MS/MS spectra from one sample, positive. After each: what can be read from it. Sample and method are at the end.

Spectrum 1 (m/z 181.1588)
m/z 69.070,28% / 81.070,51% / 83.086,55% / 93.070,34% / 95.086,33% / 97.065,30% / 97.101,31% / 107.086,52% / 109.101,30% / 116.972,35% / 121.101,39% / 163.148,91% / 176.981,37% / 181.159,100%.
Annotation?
Composition C12H21O+; not identified further. Estimated probability 1.00. Elutes at 4.7 min.
Peaks: 181.159 C12H21O+ precursor | 163.148 C12H19+ loss of H2O | 121.101 C9H13+ loss of C3H8O | 109.101 C8H13+ loss of C4H8O | 107.086 C8H11+ loss of C4H10O | 97.101 C7H13+ loss of C5H8O | 97.065 C6H9O+ loss of C6H12 | 95.086 C7H11+ loss of C5H10O | 93.070 C7H9+ loss of C5H12O | 83.086 C6H11+ loss of C6H10O | 81.070 C6H9+ | 69.070 C5H9+

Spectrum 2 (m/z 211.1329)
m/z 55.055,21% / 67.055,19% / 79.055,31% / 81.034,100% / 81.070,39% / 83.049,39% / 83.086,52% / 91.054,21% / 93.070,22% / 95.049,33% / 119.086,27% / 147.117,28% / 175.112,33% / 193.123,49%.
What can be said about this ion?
Composition C12H19O3+; not identified further. Estimated probability 1.00. Elutes at 4.7 min.
Peaks: 193.123 C12H17O2+ loss of H2O | 175.112 C12H15O+ loss of 2 H2O | 147.117 C11H15+ loss of CH2O2 + H2O | 119.086 C9H11+ loss of C3H8O3 | 95.049 C6H7O+ | 93.070 C7H9+ | 91.054 C7H7+ | 83.086 C6H11+ | 83.049 C5H7O+ | 81.070 C6H9+ | 81.034 C5H5O+ | 79.055 C6H7+ | 67.055 C5H7+ | 55.055 C4H7+

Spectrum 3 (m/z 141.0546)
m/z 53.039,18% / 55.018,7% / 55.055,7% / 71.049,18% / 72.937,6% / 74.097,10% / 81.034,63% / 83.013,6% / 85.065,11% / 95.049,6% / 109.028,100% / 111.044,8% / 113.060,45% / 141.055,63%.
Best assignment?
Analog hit: Phloroglucinol | Oc1cc(O)cc(O)c1 | [M+H]+ | delta +14.0157 | +CH2. Ion C7H9O3+, neutral C7H8O3. The scaffold is a hypothesis. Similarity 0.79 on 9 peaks. Elutes at 4.7 min.
Peaks: 141.055 C7H9O3+ precursor | 113.060 C6H9O2+ loss of CO | 109.028 C6H5O2+ loss of CH4O | 95.049 C6H7O+ loss of CH2O2 | 85.065 C5H9O+ loss of C2O2 | 83.013 C4H3O2+ loss of C3H6O | 81.034 C5H5O+ loss of C2H4O2 | 71.049 C4H7O+ loss of C3H2O2 | 53.039 C4H5+ loss of C3H4O3

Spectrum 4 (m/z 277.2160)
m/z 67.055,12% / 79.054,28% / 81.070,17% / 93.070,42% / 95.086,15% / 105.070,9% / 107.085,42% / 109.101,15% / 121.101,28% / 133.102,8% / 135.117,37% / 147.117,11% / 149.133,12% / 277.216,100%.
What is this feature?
Composition C18H29O2+; not identified further. Class: Fatty Acyls. Estimated probability 1.00. Elutes at 4.7 min.
Peaks: 277.216 C18H29O2+ precursor | 149.133 C11H17+ | 147.117 C11H15+ | 135.117 C10H15+ | 133.102 C10H13+ | 121.101 C9H13+ | 109.101 C8H13+ | 107.085 C8H11+ | 105.070 C8H9+ | 95.086 C7H11+ | 93.070 C7H9+ | 81.070 C6H9+ | 79.054 C6H7+ | 67.055 C5H7+

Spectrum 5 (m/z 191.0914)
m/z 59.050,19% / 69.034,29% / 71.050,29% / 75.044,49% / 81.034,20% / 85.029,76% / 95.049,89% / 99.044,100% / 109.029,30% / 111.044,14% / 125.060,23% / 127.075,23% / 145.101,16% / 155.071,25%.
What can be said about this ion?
Composition C8H15O5+; not identified further. Estimated probability 1.00. Elutes at 4.7 min.
Candidates, with the chance of each: 2,3-dimethoxy-6,8-dioxabicyclo[3.2.1]octan-4-ol, COC1C2COC(O2)C(O)C1OC as [M+H]+, p=10% | COCC1OC(O)C(OC)C(O)C1O as [M+H-H2O]+, p=9% | not listed, p=81%
Peaks: 155.071 C8H11O3+ loss of 2 H2O | 127.075 C7H11O2+ loss of CH2O2 + H2O | 125.060 C7H9O2+ loss of CH6O3 | 111.044 C6H7O2+ loss of C2H8O3 | 109.029 C6H5O2+ loss of C2H10O3 | 99.044 C5H7O2+ loss of C3H8O3 | 95.049 C6H7O+ loss of C2H8O4 | 85.029 C4H5O2+ | 81.034 C5H5O+ | 75.044 C3H7O2+ | 71.050 C4H7O+ | 69.034 C4H5O+ | 59.050 C3H7O+

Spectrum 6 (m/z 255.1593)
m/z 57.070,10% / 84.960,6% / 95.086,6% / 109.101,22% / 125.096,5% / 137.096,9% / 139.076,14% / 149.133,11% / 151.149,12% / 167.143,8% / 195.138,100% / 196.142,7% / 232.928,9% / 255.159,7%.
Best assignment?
Likely formula C14H22O4 ([M+H]+, ion C14H23O4+). Estimated probability 0.90. Elutes at 4.7 min.
Peaks: 255.159 C14H23O4+ precursor | 195.138 C12H19O2+ loss of C2H4O2 | 167.143 C11H19O+ loss of C3H4O3 | 151.149 C11H19+ | 149.133 C11H17+ | 139.076 C8H11O2+ | 137.096 C9H13O+ | 125.096 C8H13O+ | 109.101 C8H13+ | 95.086 C7H11+ | 57.070 C4H9+

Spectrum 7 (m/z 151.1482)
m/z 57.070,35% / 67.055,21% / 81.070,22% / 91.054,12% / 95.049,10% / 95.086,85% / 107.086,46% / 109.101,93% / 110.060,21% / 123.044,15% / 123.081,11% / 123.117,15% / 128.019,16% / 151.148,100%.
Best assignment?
Composition C11H19+; not identified further. Estimated probability 1.00. Elutes at 4.8 min.
Peaks: 151.148 C11H19+ precursor | 123.117 C9H15+ loss of C2H4 | 109.101 C8H13+ loss of C3H6 | 107.086 C8H11+ loss of C3H8 | 95.086 C7H11+ loss of C4H8 | 81.070 C6H9+ loss of C5H10 | 67.055 C5H7+ loss of C6H12 | 57.070 C4H9+ loss of C7H10

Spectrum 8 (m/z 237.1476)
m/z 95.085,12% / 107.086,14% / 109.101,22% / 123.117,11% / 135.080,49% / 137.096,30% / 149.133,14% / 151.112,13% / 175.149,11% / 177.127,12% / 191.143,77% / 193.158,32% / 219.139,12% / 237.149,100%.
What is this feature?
Composition C14H21O3+; not identified further. Estimated probability 1.00. Elutes at 4.8 min.
Peaks: 237.149 C14H21O3+ precursor | 219.139 C14H19O2+ loss of H2O | 193.158 C13H21O+ loss of CO2 | 191.143 C13H19O+ loss of CH2O2 | 177.127 C12H17O+ loss of C2H4O2 | 175.149 C13H19+ loss of CH2O3 | 151.112 C10H15O+ loss of C4H6O2 | 149.133 C11H17+ loss of C3H4O3 | 137.096 C9H13O+ | 135.080 C9H11O+ | 123.117 C9H15+ | 109.101 C8H13+ | 107.086 C8H11+ | 95.085 C7H11+

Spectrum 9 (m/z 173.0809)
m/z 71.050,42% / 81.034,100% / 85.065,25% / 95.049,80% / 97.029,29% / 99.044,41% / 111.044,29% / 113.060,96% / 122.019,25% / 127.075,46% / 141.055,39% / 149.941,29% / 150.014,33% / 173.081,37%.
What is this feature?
Composition C8H13O4+; not identified further. Estimated probability 1.00. Elutes at 4.8 min.
Peaks: 173.081 C8H13O4+ precursor | 141.055 C7H9O3+ loss of CH4O | 127.075 C7H11O2+ loss of CH2O2 | 113.060 C6H9O2+ loss of C2H4O2 | 111.044 C6H7O2+ loss of C2H6O2 | 99.044 C5H7O2+ loss of C3H6O2 | 97.029 C5H5O2+ loss of C3H8O2 | 95.049 C6H7O+ loss of C2H6O3 | 85.065 C5H9O+ loss of C3H4O3 | 81.034 C5H5O+ loss of C3H8O3 | 71.050 C4H7O+

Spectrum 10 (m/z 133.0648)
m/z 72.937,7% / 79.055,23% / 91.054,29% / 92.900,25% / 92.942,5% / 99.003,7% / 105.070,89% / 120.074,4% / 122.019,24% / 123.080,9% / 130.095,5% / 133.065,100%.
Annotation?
Composition C9H9O+; not identified further. Estimated probability 1.00. Elutes at 4.8 min.
Peaks: 133.065 C9H9O+ precursor | 105.070 C8H9+ loss of CO | 91.054 C7H7+ loss of C2H2O | 79.055 C6H7+ loss of C3H2O

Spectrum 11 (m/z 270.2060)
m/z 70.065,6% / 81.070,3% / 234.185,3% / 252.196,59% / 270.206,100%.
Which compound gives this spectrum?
Likely formula C15H27NO3 ([M+H]+, ion C15H28NO3+). Estimated probability 0.74. Elutes at 4.8 min.
Peaks: 270.206 C15H28NO3+ precursor | 252.196 C15H26NO2+ loss of H2O | 234.185 C15H24NO+ loss of 2 H2O | 81.070 C6H9+ | 70.065 C4H8N+

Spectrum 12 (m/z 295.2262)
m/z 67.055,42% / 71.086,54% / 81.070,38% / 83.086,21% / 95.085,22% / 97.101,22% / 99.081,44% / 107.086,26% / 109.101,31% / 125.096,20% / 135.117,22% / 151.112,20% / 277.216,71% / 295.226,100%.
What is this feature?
Composition C18H31O3+; not identified further. Estimated probability 1.00. Elutes at 4.9 min.
Peaks: 295.226 C18H31O3+ precursor | 277.216 C18H29O2+ loss of H2O | 151.112 C10H15O+ | 135.117 C10H15+ | 125.096 C8H13O+ | 109.101 C8H13+ | 107.086 C8H11+ | 99.081 C6H11O+ | 97.101 C7H13+ | 95.085 C7H11+ | 83.086 C6H11+ | 81.070 C6H9+ | 71.086 C5H11+ | 67.055 C5H7+

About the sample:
Organism: Homo sapiens
Acquired on: Q Exactive
Study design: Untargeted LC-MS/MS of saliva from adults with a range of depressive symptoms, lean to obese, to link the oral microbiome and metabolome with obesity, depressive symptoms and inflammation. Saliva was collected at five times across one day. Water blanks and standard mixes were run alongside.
Time: 12:00 h
Material: saliva
Extract: 80% methanol
Dataset: SEED - Saliva Dataset
Tags: saliva, human, SEED
